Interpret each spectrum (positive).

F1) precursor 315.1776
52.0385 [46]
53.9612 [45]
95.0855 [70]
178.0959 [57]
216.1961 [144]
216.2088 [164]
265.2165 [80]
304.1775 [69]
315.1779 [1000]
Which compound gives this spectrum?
No annotation. RT 24.3 min.

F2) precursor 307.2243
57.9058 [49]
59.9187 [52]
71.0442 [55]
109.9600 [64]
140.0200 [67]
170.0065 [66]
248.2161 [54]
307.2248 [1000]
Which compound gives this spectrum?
No confident match or formula. RT 24.5 min.

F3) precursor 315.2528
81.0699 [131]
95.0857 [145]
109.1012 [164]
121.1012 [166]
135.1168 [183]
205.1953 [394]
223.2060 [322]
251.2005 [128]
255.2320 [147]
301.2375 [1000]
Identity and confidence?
Main product ions: 301.2375 C17H33O4+, 223.2060 C15H27O+, 205.1953 C15H25+, 135.1168 C10H15+, 121.1012 C9H13+, 109.1012 C8H13+. C18H35O4+; most likely C18H34O4 as [M+H]+. No structure assigned. RT 25.0 min.

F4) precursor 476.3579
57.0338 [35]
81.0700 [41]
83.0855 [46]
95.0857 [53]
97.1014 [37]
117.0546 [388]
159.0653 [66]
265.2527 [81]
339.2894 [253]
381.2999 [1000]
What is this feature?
Main product ions: 381.2999 C23H41O4+, 339.2894 C21H39O3+, 265.2527 C18H33O+, 159.0653 C7H11O4+, 117.0546 C5H9O3+, 95.0857 C7H11+. C25H50NO7+; most likely C25H46O7 as [M+NH4]+. No structure assigned. RT 25.0 min.
Chance of each structure for C25H46O7 [M+NH4]+: CCCCCCCCCCCCCCCC(CC(=O)OC(CO)COC(C)=O)OC(C)=O (9%); something else (91%)

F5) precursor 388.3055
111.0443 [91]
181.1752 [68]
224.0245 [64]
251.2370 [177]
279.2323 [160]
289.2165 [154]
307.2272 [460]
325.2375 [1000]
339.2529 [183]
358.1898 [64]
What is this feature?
Peaks explained: 339.2529 C20H35O4+, 325.2375 C19H33O4+, 307.2272 C19H31O3+. C21H42NO5+; most likely C21H38O5 as [M+NH4]+. No structure assigned. RT 24.4 min.

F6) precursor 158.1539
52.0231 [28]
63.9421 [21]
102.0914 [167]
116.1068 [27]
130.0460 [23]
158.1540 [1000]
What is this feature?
Peaks explained: 116.1068 C6H14NO+, 102.0914 C5H12NO+. C9H20NO+; most likely C9H19NO as [M+H]+. No structure assigned. RT 25.1 min.

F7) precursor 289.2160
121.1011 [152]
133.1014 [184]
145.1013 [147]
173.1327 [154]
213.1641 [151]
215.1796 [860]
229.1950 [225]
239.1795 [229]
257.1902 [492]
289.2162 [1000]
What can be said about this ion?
Assigned ions: 257.1902 C18H25O+, 239.1795 C18H23+, 215.1796 C16H23+. Ion formula C19H29O2+; adduct and structure open. RT 24.8 min.

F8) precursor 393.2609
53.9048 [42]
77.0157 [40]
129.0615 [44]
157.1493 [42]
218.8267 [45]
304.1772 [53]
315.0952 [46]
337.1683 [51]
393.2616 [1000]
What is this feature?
Unknown. RT 24.1 min.

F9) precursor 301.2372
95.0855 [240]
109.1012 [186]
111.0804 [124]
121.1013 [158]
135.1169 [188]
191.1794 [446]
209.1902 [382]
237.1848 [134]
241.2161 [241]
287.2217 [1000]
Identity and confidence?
Fragments: 287.2217 C16H31O4+, 241.2161 C15H29O2+, 209.1902 C14H25O+, 191.1794 C14H23+. Ion formula C17H33O4+; adduct and structure open. RT 24.3 min.

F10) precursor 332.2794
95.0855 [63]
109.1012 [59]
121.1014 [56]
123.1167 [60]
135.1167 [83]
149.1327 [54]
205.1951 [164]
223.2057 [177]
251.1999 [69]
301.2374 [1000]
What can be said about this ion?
Fragments: 301.2374 C17H33O4+, 251.1999 C16H27O2+, 223.2057 C15H27O+, 205.1951 C15H25+, 135.1167 C10H15+, 95.0855 C7H11+. Ion formula C18H38NO4+; adduct and structure open. Likely class: Fatty Acyls. RT 25.0 min.

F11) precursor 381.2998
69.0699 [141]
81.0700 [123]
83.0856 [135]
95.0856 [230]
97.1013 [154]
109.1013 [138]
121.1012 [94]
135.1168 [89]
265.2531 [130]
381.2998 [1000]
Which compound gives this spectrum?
Fragments: 109.1013 C8H13+, 97.1013 C7H13+, 95.0856 C7H11+, 69.0699 C5H9+. Ion formula C23H41O4+; adduct and structure open. Likely class: Glycerolipids. RT 24.4 min.

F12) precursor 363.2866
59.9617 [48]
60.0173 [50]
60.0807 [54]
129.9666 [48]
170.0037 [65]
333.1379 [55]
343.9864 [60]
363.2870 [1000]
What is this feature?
No annotation. RT 24.3 min.

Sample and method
Source given for the study: environmental samples
Preparation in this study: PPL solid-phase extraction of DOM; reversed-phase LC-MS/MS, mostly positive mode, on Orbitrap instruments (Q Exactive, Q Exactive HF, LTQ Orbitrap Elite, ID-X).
Sample metadata: material: algae extract 5% in marine DOM; method: laboratory 24; extract: PPL solid-phase extraction
Data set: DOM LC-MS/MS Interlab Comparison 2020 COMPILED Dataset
